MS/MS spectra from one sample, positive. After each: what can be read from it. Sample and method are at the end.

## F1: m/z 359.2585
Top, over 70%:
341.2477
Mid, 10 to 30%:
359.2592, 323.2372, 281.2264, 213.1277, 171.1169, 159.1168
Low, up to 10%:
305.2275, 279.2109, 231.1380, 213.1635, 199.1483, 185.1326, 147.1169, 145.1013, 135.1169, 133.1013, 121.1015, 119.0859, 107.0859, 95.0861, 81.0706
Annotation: Ion formula C23H35O3+; adduct and structure open. (p = 1.00). Eluted at 6.7 min.
Fragment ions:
  359.2592 C23H35O3+ precursor
  341.2477 C23H33O2+ loss of H2O
  323.2372 C23H31O+ loss of 2 H2O
  305.2275 C23H29+ loss of 3 H2O
  281.2264 C21H29+ loss of C2H6O3
  279.2109 C21H27+ loss of C2H8O3
  231.1380 C15H19O2+
  213.1635 C16H21+
  213.1277 C15H17O+
  199.1483 C15H19+
  185.1326 C14H17+
  171.1169 C13H15+
  159.1168 C12H15+
  147.1169 C11H15+
  145.1013 C11H13+
  135.1169 C10H15+
  133.1013 C10H13+
  121.1015 C9H13+
  119.0859 C9H11+
  107.0859 C8H11+
  95.0861 C7H11+
  81.0706 C6H9+

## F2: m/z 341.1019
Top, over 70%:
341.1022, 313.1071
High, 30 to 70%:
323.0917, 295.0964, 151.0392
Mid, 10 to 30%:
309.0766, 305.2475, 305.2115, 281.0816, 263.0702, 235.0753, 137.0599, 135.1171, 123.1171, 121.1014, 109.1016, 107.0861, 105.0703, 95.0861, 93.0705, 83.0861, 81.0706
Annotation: Ion formula C19H17O6+; adduct and structure open. (p = 0.99). Eluted at 6.5 min.
Fragment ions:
  341.1022 C19H17O6+ precursor
  323.0917 C19H15O5+ loss of H2O
  313.1071 C18H17O5+ loss of CO
  309.0766 C18H13O5+ loss of CH4O
  295.0964 C18H15O4+ loss of CH2O2
  281.0816 C17H13O4+ loss of C2H4O2
  263.0702 C17H11O3+ loss of C2H6O3
  235.0753 C16H11O2+
  151.0392 C8H7O3+
  137.0599 C8H9O2+
  107.0861 C8H11+
  105.0703 C8H9+
  95.0861 C7H11+
  93.0705 C7H9+
  81.0706 C6H9+

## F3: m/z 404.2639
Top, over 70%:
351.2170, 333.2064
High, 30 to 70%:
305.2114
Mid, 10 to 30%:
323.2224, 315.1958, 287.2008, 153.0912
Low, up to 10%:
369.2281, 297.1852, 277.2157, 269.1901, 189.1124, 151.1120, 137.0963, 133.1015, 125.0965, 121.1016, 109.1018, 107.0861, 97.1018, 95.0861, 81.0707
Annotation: C20H38NO7+; most likely C20H34O7 as [M+NH4]+. No structure assigned. (p = 0.98). Eluted at 6.9 min.
Fragment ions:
  369.2281 C20H33O6+ loss of H2O + NH3
  351.2170 C20H31O5+ loss of 2 H2O + NH3
  333.2064 C20H29O4+ loss of H9NO3
  323.2224 C19H31O4+ loss of CH7NO3
  315.1958 C20H27O3+ loss of H11NO4
  305.2114 C19H29O3+ loss of CH9NO4
  287.2008 C19H27O2+
  269.1901 C19H25O+
  189.1124 C9H17O4+
  153.0912 C9H13O2+
  151.1120 C10H15O+
  137.0963 C9H13O+
  133.1015 C10H13+
  125.0965 C8H13O+
  109.1018 C8H13+
  107.0861 C8H11+
  95.0861 C7H11+
  81.0707 C6H9+

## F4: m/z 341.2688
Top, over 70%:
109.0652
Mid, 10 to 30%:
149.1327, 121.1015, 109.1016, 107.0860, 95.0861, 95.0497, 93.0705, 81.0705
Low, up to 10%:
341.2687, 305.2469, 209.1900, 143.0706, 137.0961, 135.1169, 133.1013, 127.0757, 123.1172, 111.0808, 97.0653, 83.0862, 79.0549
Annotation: Ion formula C20H37O4+; adduct and structure open. (p = 1.00). Eluted at 7.1 min.
Fragment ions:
  341.2687 C20H37O4+ precursor
  305.2469 C20H33O2+ loss of 2 H2O
  209.1900 C14H25O+
  149.1327 C11H17+
  143.0706 C7H11O3+
  137.0961 C9H13O+
  135.1169 C10H15+
  133.1013 C10H13+
  127.0757 C7H11O2+
  123.1172 C9H15+
  121.1015 C9H13+
  111.0808 C7H11O+
  109.1016 C8H13+
  109.0652 C7H9O+
  107.0860 C8H11+
  97.0653 C6H9O+
  95.0861 C7H11+
  95.0497 C6H7O+
  93.0705 C7H9+
  83.0862 C6H11+
  81.0705 C6H9+
  79.0549 C6H7+

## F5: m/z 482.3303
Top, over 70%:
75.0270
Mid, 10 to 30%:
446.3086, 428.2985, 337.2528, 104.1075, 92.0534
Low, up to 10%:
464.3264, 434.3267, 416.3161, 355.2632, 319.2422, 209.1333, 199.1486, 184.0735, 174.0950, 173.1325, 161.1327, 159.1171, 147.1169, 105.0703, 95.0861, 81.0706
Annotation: C27H48NO4S+; most likely C27H47NO4S as [M+H]+. No structure assigned. Likely class: Steroids and steroid derivatives. (p = 0.95). Eluted at 6.9 min.
Structure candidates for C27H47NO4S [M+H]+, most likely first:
  45% CSCCNC(=O)CCC(C)C1CCC2C3C(O)CC4CC(O)CCC4(C)C3CC(O)C12C
  14% CSCCNC(=O)CCC(C)C1CCC2C3C(O)C(O)C4CC(O)CCC4(C)C3CCC12C
  3% CSCCNC(=O)CCC(C)C1C(O)CC2C3C(O)CC4CC(O)CCC4(C)C3CCC21C (in silico)
  38% something else
Fragment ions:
  446.3086 C27H44NO2S+ loss of 2 H2O
  434.3267 C26H44NO4+ loss of CH4S
  428.2985 C27H42NOS+ loss of 3 H2O
  337.2528 C24H33O+
  319.2422 C24H31+
  174.0950 C8H16NOS+
  161.1327 C12H17+
  159.1171 C12H15+
  104.1075 C5H14NO+
  92.0534 C3H10NS+
  75.0270 C3H7S+

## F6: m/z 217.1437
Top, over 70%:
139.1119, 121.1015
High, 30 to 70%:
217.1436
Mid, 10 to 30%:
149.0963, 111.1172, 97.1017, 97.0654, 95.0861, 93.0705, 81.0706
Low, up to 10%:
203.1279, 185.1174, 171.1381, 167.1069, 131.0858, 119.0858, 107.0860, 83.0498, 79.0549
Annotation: 10-Methoxy-10-oxodecanoic acid, C11H20O4, [M+H]+, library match (level 2). SMILES COC(=O)CCCCCCCCC(=O)O In shorthand, FA 10:1;O2 methyl ester. A positional isomer or stereoisomer could give the same spectrum. (Organic acids and derivatives / Hydroxy acids and derivatives). Eluted at 6.7 min.
Fragment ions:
  217.1436 C11H21O4+ precursor
  203.1279 C10H19O4+ loss of CH2
  185.1174 C10H17O3+ loss of CH4O
  171.1381 C10H19O2+ loss of CH2O2
  167.1069 C10H15O2+ loss of CH6O2
  149.0963 C10H13O+ loss of CH8O3
  139.1119 C9H15O+ loss of C2H6O3
  131.0858 C10H11+ loss of CH10O4
  121.1015 C9H13+ loss of C2H8O4
  119.0858 C9H11+ loss of C2H10O4
  111.1172 C8H15+
  107.0860 C8H11+
  97.1017 C7H13+
  97.0654 C6H9O+
  95.0861 C7H11+
  93.0705 C7H9+
  83.0498 C5H7O+
  81.0706 C6H9+
  79.0549 C6H7+

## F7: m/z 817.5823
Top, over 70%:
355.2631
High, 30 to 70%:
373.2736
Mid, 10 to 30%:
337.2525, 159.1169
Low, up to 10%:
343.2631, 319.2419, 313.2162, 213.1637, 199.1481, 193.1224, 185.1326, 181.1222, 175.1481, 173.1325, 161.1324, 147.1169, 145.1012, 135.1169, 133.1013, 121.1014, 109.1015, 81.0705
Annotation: Ion formula C48H81O10+; adduct and structure open. Likely class: Steroids and steroid derivatives. (p = 1.00). Eluted at 6.6 min.
Structure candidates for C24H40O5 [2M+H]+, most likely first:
  30% Muricholic acid, CC(CCC(=O)O)C1CCC2C3C(O)C(O)C4CC(O)CCC4(C)C3CCC12C
  70% something else
Fragment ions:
  373.2736 C24H37O3+
  355.2631 C24H35O2+
  337.2525 C24H33O+
  319.2419 C24H31+
  213.1637 C16H21+
  199.1481 C15H19+
  173.1325 C13H17+
  161.1324 C12H17+
  159.1169 C12H15+
  147.1169 C11H15+
  145.1012 C11H13+
  135.1169 C10H15+
  81.0705 C6H9+

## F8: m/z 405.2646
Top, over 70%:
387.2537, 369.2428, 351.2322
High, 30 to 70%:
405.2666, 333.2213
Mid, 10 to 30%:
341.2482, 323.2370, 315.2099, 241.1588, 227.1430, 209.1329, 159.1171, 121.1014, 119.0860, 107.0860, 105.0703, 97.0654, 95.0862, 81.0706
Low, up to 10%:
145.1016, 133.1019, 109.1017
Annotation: C24H37O5+; most likely C24H36O5 as [M+H]+. No structure assigned. (p = 0.85). Eluted at 6.6 min.
Structure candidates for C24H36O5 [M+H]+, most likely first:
  15% 12alpha-hydroxy-3,7-diketocholanic acid, CC(CCC(=O)O)C1CCC2C3C(=O)CC4CC(=O)CCC4(C)C3CC(O)C12C
  9% 3alpha,12alpha-Dihydroxy-6-oxo-5beta-chol-7-en-24-oic Acid, CC(CCC(=O)O)C1CCC2C3=CC(=O)C4CC(O)CCC4(C)C3CC(O)C21C
  4% 6,7-diketolithocholic acid, CC(CCC(=O)O)C1CCC2C3C(=O)C(=O)C4CC(O)CCC4(C)C3CCC12C
  4% 3alpha-Hydroxy-1,7-dioxo-5beta-cholan-24-oic Acid, CC(CCC(=O)O)C1CCC2C3C(=O)CC4CC(O)CC(=O)C4(C)C3CCC12C
  3% 2beta,3beta-Dihydroxy-6-oxo-5alpha-chol-7-en-24-oic acid, CC(CCC(=O)O)C1CCC2C3=CC(=O)C4CC(O)C(O)CC4(C)C3CCC21C
  65% something else
Fragment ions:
  405.2666 C24H37O5+ precursor
  387.2537 C24H35O4+ loss of H2O
  369.2428 C24H33O3+ loss of 2 H2O
  351.2322 C24H31O2+ loss of 3 H2O
  341.2482 C23H33O2+ loss of CH2O2 + H2O
  333.2213 C24H29O+ loss of H8O4
  323.2370 C23H31O+ loss of CH6O4
  241.1588 C17H21O+
  227.1430 C16H19O+
  209.1329 C16H17+
  159.1171 C12H15+
  145.1016 C11H13+
  133.1019 C10H13+
  121.1014 C9H13+
  119.0860 C9H11+
  109.1017 C8H13+
  107.0860 C8H11+
  105.0703 C8H9+
  97.0654 C6H9O+
  95.0862 C7H11+
  81.0706 C6H9+

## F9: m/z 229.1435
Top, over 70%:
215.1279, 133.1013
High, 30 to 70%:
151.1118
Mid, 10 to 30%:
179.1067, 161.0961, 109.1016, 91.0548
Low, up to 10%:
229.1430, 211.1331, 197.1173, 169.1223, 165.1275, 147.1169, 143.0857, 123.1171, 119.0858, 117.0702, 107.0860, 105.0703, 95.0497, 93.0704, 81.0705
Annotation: C12H21O4+; most likely C12H20O4 as [M+H]+. No structure assigned. (p = 0.99). Eluted at 6.5 min.
Fragment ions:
  229.1430 C12H21O4+ precursor
  215.1279 C11H19O4+ loss of CH2
  197.1173 C11H17O3+ loss of CH4O
  179.1067 C11H15O2+ loss of CH6O2
  161.0961 C11H13O+ loss of CH8O3
  151.1118 C10H15O+ loss of C2H6O3
  147.1169 C11H15+ loss of CH6O4
  143.0857 C11H11+ loss of CH10O4
  133.1013 C10H13+ loss of C2H8O4
  123.1171 C9H15+
  119.0858 C9H11+
  109.1016 C8H13+
  107.0860 C8H11+
  105.0703 C8H9+
  91.0548 C7H7+
  81.0705 C6H9+

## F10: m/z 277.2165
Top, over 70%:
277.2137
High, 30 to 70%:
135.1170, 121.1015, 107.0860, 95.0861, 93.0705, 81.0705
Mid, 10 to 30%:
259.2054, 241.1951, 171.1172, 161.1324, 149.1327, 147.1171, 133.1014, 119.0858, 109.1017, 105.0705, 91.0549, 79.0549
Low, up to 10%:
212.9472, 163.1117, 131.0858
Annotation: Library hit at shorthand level: FA 18:3;O | C18H30O3 | [M+H-H2O]+. Only the carbons, unsaturation and extra oxygens of the chain are known. Eluted at 6.8 min.
Fragment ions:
  277.2137 C18H29O2+ precursor
  259.2054 C18H27O+ loss of H2O
  241.1951 C18H25+ loss of 2 H2O
  163.1117 C11H15O+
  161.1324 C12H17+
  149.1327 C11H17+
  147.1171 C11H15+
  135.1170 C10H15+
  133.1014 C10H13+
  131.0858 C10H11+
  121.1015 C9H13+
  119.0858 C9H11+
  109.1017 C8H13+
  107.0860 C8H11+
  105.0705 C8H9+
  95.0861 C7H11+
  93.0705 C7H9+
  91.0549 C7H7+
  81.0705 C6H9+
  79.0549 C6H7+

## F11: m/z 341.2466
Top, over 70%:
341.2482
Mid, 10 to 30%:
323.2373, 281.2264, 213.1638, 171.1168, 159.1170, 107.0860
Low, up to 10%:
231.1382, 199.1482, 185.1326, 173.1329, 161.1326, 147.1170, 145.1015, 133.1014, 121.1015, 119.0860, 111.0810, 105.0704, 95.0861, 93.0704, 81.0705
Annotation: Ion formula C23H33O2+; adduct and structure open. Likely class: Steroids and steroid derivatives. (p = 0.94). Eluted at 6.7 min.
Fragment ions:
  341.2482 C23H33O2+ precursor
  323.2373 C23H31O+ loss of H2O
  281.2264 C21H29+ loss of C2H4O2
  231.1382 C15H19O2+
  213.1638 C16H21+
  199.1482 C15H19+
  185.1326 C14H17+
  173.1329 C13H17+
  171.1168 C13H15+
  161.1326 C12H17+
  159.1170 C12H15+
  147.1170 C11H15+
  145.1015 C11H13+
  133.1014 C10H13+
  121.1015 C9H13+
  119.0860 C9H11+
  111.0810 C7H11O+
  107.0860 C8H11+
  105.0704 C8H9+
  95.0861 C7H11+
  93.0704 C7H9+
  81.0705 C6H9+

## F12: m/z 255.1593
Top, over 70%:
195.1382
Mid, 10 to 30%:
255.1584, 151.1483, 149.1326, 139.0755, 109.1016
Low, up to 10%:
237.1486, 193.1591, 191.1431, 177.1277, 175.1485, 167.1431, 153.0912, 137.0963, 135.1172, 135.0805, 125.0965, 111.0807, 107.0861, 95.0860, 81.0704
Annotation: Ion formula C14H23O4+; adduct and structure open. (p = 0.99). Eluted at 7.0 min.
Fragment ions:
  255.1584 C14H23O4+ precursor
  195.1382 C12H19O2+ loss of C2H4O2
  191.1431 C13H19O+ loss of CH2O2 + H2O
  167.1431 C11H19O+ loss of C3H4O3
  151.1483 C11H19+
  149.1326 C11H17+
  139.0755 C8H11O2+
  137.0963 C9H13O+
  125.0965 C8H13O+
  109.1016 C8H13+
  95.0860 C7H11+

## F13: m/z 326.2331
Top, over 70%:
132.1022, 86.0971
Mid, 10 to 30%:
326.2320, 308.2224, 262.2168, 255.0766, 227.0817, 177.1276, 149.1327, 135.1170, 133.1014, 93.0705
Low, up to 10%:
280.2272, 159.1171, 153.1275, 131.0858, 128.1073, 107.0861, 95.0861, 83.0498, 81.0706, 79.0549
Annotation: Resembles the [M+H]+ spectrum of 3-hydroxylauroyl leucine (CCCCCCCCCC(O)CC(=O)NC(CC(C)C)C(=O)O, m/z 330.2639); the precursor differs by -H4. So [M+H]+ of C18H31NO4. The formula is firmer than the structure. Eluted at 6.6 min.
Fragment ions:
  326.2320 C18H32NO4+ precursor
  308.2224 C18H30NO3+ loss of H2O
  280.2272 C17H30NO2+ loss of CH2O2
  262.2168 C17H28NO+ loss of CH2O2 + H2O
  177.1276 C12H17O+
  159.1171 C12H15+
  132.1022 C6H14NO2+
  107.0861 C8H11+
  95.0861 C7H11+
  93.0705 C7H9+
  86.0971 C5H12N+
  81.0706 C6H9+
  79.0549 C6H7+

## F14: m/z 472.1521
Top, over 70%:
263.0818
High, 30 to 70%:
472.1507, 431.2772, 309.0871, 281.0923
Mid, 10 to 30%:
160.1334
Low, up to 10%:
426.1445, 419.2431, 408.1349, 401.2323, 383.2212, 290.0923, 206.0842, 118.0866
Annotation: C26H22N3O6+; most likely C26H21N3O6 as [M+H]+. No structure assigned. (p = 0.97). Eluted at 6.7 min.
Structure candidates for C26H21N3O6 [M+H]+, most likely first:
  19% O=C(NC(Cc1ccc(O)cc1)C(=O)O)c1cc2c([nH]c3ccccc32)c(-c2ccc(CO)o2)n1 (in silico)
  81% something else
Fragment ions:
  472.1507 C26H22N3O6+ precursor
  426.1445 C25H20N3O4+ loss of CH2O2
  309.0871 C17H13N2O4+
  281.0923 C16H13N2O3+
  263.0818 C16H11N2O2+

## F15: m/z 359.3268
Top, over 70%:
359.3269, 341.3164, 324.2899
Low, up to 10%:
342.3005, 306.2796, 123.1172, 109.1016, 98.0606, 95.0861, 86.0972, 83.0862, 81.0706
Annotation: C20H43N2O3+; most likely C20H42N2O3 as [M+H]+. No structure assigned. (p = 0.89). Eluted at 6.8 min.
Structure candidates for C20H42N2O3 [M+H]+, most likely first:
  8% NCCCCNC(=O)CCCCCCCCC(O)CCCCCCO (in silico)
  7% NCCCCNC(=O)CCCCCCCC(O)CCCCCCCO (in silico)
  85% something else
Fragment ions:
  359.3269 C20H43N2O3+ precursor
  342.3005 C20H40NO3+ loss of NH3
  341.3164 C20H41N2O2+ loss of H2O
  324.2899 C20H38NO2+ loss of H2O + NH3
  306.2796 C20H36NO+ loss of 2 H2O + NH3
  109.1016 C8H13+
  95.0861 C7H11+
  81.0706 C6H9+

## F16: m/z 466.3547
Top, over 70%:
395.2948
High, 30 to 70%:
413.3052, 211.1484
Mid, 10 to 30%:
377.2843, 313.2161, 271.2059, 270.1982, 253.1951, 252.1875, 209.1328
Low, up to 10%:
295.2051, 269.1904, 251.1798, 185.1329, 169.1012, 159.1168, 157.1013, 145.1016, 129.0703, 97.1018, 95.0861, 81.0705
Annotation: Ion formula C27H48NO5+; adduct and structure open. Likely class: Steroids and steroid derivatives. (p = 1.00). Eluted at 7.1 min.
Fragment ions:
  413.3052 C27H41O3+ loss of 2 H2O + NH3
  395.2948 C27H39O2+ loss of H9NO3
  377.2843 C27H37O+ loss of H11NO4
  253.1951 C19H25+
  252.1875 C19H24+•
  251.1798 C19H23+
  211.1484 C16H19+
  209.1328 C16H17+
  185.1329 C14H17+
  169.1012 C13H13+
  159.1168 C12H15+
  157.1013 C12H13+
  145.1016 C11H13+
  129.0703 C10H9+
  97.1018 C7H13+
  95.0861 C7H11+
  81.0705 C6H9+

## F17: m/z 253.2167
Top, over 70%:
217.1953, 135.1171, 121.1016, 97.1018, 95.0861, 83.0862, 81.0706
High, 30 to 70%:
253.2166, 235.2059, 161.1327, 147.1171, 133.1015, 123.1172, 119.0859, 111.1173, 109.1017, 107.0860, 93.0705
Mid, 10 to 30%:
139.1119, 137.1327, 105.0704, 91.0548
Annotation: Ion formula C16H29O2+; adduct and structure open. (p = 1.00). Eluted at 6.6 min.
Fragment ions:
  253.2166 C16H29O2+ precursor
  235.2059 C16H27O+ loss of H2O
  217.1953 C16H25+ loss of 2 H2O
  139.1119 C9H15O+
  137.1327 C10H17+
  135.1171 C10H15+
  133.1015 C10H13+
  123.1172 C9H15+
  121.1016 C9H13+
  119.0859 C9H11+
  111.1173 C8H15+
  109.1017 C8H13+
  107.0860 C8H11+
  105.0704 C8H9+
  97.1018 C7H13+
  95.0861 C7H11+
  93.0705 C7H9+
  91.0548 C7H7+
  83.0862 C6H11+
  81.0706 C6H9+

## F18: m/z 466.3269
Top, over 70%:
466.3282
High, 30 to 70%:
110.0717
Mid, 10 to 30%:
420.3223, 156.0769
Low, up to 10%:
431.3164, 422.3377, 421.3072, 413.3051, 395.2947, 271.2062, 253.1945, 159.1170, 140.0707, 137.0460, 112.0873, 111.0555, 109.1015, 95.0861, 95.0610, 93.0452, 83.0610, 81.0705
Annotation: Best ion formula, uncertain: C25H44N3O5+. (p = 0.53). Eluted at 6.6 min.
Structure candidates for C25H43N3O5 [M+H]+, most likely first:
  10% O=C(O)CCCCCCCCCCCCCCCCCC(=O)NC(Cc1cnc[nH]1)C(=O)O (in silico)
  90% something else
Fragment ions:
  466.3282 C25H44N3O5+ precursor
  422.3377 C24H44N3O3+ loss of CO2
  420.3223 C24H42N3O3+ loss of CH2O2
  413.3051 C25H39N3O2+•
  395.2947 C25H37N3O+•
  271.2062 C19H27O+
  156.0769 C6H10N3O2+
  140.0707 C7H10NO2+
  112.0873 C5H10N3+
  110.0717 C5H8N3+
  95.0861 C7H11+
  95.0610 C5H7N2+
  93.0452 C5H5N2+
  83.0610 C4H7N2+
  81.0705 C6H9+

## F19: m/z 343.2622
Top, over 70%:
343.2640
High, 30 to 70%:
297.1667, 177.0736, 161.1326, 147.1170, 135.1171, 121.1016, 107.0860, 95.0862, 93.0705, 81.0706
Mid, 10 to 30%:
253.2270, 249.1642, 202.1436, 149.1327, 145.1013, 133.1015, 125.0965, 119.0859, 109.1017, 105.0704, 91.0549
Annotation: Ion formula C23H35O2+; adduct and structure open. Likely class: Steroids and steroid derivatives. (p = 0.99). Eluted at 6.9 min.
Fragment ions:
  343.2640 C23H35O2+ precursor
  161.1326 C12H17+
  149.1327 C11H17+
  147.1170 C11H15+
  145.1013 C11H13+
  135.1171 C10H15+
  133.1015 C10H13+
  125.0965 C8H13O+
  121.1016 C9H13+
  119.0859 C9H11+
  109.1017 C8H13+
  107.0860 C8H11+
  105.0704 C8H9+
  95.0862 C7H11+
  93.0705 C7H9+
  91.0549 C7H7+
  81.0706 C6H9+

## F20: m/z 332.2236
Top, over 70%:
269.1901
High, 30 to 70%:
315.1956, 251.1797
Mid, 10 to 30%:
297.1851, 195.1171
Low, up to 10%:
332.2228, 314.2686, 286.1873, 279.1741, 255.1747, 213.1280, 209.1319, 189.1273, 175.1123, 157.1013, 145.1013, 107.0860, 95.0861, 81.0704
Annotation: C20H30NO3+; most likely C20H26O3 as [M+NH4]+. No structure assigned. (p = 0.91). Eluted at 6.8 min.
Fragment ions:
  332.2228 C20H30NO3+ precursor
  315.1956 C20H27O3+ loss of NH3
  297.1851 C20H25O2+ loss of H2O + NH3
  269.1901 C19H25O+ loss of CH5NO2
  251.1797 C19H23+ loss of CH7NO3
  213.1280 C15H17O+
  175.1123 C12H15O+

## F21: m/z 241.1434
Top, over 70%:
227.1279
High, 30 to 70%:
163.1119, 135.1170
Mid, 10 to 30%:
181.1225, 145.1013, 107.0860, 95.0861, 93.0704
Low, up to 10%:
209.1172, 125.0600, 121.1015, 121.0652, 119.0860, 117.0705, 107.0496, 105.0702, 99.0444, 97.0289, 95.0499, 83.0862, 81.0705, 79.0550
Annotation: C13H21O4+; most likely C13H20O4 as [M+H]+. No structure assigned. (p = 0.99). Eluted at 7.1 min.
Fragment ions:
  227.1279 C12H19O4+ loss of CH2
  209.1172 C12H17O3+ loss of CH4O
  181.1225 C11H17O2+ loss of C2H4O2
  163.1119 C11H15O+ loss of C2H6O3
  145.1013 C11H13+ loss of C2H8O4
  135.1170 C10H15+
  121.1015 C9H13+
  119.0860 C9H11+
  107.0860 C8H11+
  107.0496 C7H7O+
  95.0861 C7H11+
  93.0704 C7H9+
  81.0705 C6H9+
  79.0550 C6H7+

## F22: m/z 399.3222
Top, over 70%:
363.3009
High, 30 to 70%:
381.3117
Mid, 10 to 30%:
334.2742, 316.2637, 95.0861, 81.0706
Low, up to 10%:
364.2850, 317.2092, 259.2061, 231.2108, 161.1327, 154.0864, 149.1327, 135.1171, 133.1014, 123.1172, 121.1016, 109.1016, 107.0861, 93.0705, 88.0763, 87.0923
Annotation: C22H43N2O4+; most likely C22H42N2O4 as [M+H]+. No structure assigned. (p = 0.78). Eluted at 6.7 min.
Fragment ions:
  381.3117 C22H41N2O3+ loss of H2O
  364.2850 C22H38NO3+ loss of H2O + NH3
  363.3009 C22H39N2O2+ loss of 2 H2O
  334.2742 C21H36NO2+ loss of CH7NO2
  316.2637 C21H34NO+ loss of CH9NO3
  154.0864 C8H12NO2+
  149.1327 C11H17+
  135.1171 C10H15+
  133.1014 C10H13+
  123.1172 C9H15+
  121.1016 C9H13+
  109.1016 C8H13+
  107.0861 C8H11+
  95.0861 C7H11+
  93.0705 C7H9+
  88.0763 C4H10NO+
  87.0923 C4H11N2+
  81.0706 C6H9+

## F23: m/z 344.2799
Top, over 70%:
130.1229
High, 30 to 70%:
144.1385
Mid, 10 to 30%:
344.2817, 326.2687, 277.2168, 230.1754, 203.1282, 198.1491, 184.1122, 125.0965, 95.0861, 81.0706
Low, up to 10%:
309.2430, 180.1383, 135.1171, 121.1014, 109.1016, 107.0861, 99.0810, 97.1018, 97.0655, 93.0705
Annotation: Ion formula C19H38NO4+; adduct and structure open. (p = 0.95). Eluted at 6.9 min.
Fragment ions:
  344.2817 C19H38NO4+ precursor
  326.2687 C19H36NO3+ loss of H2O
  309.2430 C19H33O3+ loss of H2O + NH3
  277.2168 C18H29O2+ loss of CH9NO2
  230.1754 C12H24NO3+
  203.1282 C10H19O4+
  198.1491 C11H20NO2+
  180.1383 C11H18NO+
  144.1385 C8H18NO+
  135.1171 C10H15+
  130.1229 C7H16NO+
  125.0965 C8H13O+
  121.1014 C9H13+
  109.1016 C8H13+
  107.0861 C8H11+
  99.0810 C6H11O+
  97.1018 C7H13+
  97.0655 C6H9O+
  95.0861 C7H11+
  93.0705 C7H9+
  81.0706 C6H9+

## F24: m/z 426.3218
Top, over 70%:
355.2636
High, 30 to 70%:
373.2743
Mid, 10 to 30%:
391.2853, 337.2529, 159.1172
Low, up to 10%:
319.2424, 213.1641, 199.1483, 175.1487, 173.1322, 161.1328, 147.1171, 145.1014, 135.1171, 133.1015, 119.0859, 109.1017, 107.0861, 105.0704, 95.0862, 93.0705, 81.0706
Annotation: Muricholic acid, CC(CCC(=O)O)C1CCC2C3C(O)C(O)C4CC(O)CCC4(C)C3CCC12C or a close isomer (C24H40O5, [M+NH4]+). (p = 0.94). Eluted at 6.9 min.
Structure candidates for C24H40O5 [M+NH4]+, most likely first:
  48% Muricholic acid, CC(CCC(=O)O)C1CCC2C3C(O)C(O)C4CC(O)CCC4(C)C3CCC12C
  5% CC(CCC(=O)O)C1CCC2C3C(O)CC4CC(O)CCC4(C)C3C(O)CC12C
  47% something else
Fragment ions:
  391.2853 C24H39O4+ loss of H2O + NH3
  373.2743 C24H37O3+ loss of 2 H2O + NH3
  355.2636 C24H35O2+ loss of H9NO3
  337.2529 C24H33O+ loss of H11NO4
  213.1641 C16H21+
  199.1483 C15H19+
  175.1487 C13H19+
  173.1322 C13H17+
  161.1328 C12H17+
  159.1172 C12H15+
  147.1171 C11H15+
  145.1014 C11H13+
  135.1171 C10H15+
  133.1015 C10H13+
  119.0859 C9H11+
  109.1017 C8H13+
  107.0861 C8H11+
  105.0704 C8H9+
  95.0862 C7H11+
  93.0705 C7H9+
  81.0706 C6H9+

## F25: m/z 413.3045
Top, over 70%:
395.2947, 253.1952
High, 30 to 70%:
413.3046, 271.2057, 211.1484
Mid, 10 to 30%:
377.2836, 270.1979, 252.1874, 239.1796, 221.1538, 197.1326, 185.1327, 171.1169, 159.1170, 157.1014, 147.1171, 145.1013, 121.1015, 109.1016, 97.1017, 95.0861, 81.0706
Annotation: Ion formula C27H41O3+; adduct and structure open. Likely class: Steroids and steroid derivatives. May be an in-source fragment. (p = 1.00). Eluted at 7.1 min.
Fragment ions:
  413.3046 C27H41O3+ precursor
  395.2947 C27H39O2+ loss of H2O
  377.2836 C27H37O+ loss of 2 H2O
  271.2057 C19H27O+
  270.1979 C19H26O+•
  253.1952 C19H25+
  252.1874 C19H24+•
  239.1796 C18H23+
  221.1538 C14H21O2+
  211.1484 C16H19+
  197.1326 C15H17+
  185.1327 C14H17+
  171.1169 C13H15+
  159.1170 C12H15+
  157.1014 C12H13+
  147.1171 C11H15+
  145.1013 C11H13+
  121.1015 C9H13+
  109.1016 C8H13+
  97.1017 C7H13+
  95.0861 C7H11+
  81.0706 C6H9+

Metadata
Organism or sample type: Mus musculus
Instrument: Q Exactive
Study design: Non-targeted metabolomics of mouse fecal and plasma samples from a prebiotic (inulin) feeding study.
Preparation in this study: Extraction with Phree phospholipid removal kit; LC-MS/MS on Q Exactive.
Sample metadata: material: feces; extract: Phree phospholipid removal kit; treatment: inulin prebiotic
Data set: Plasma and Fecal Samples
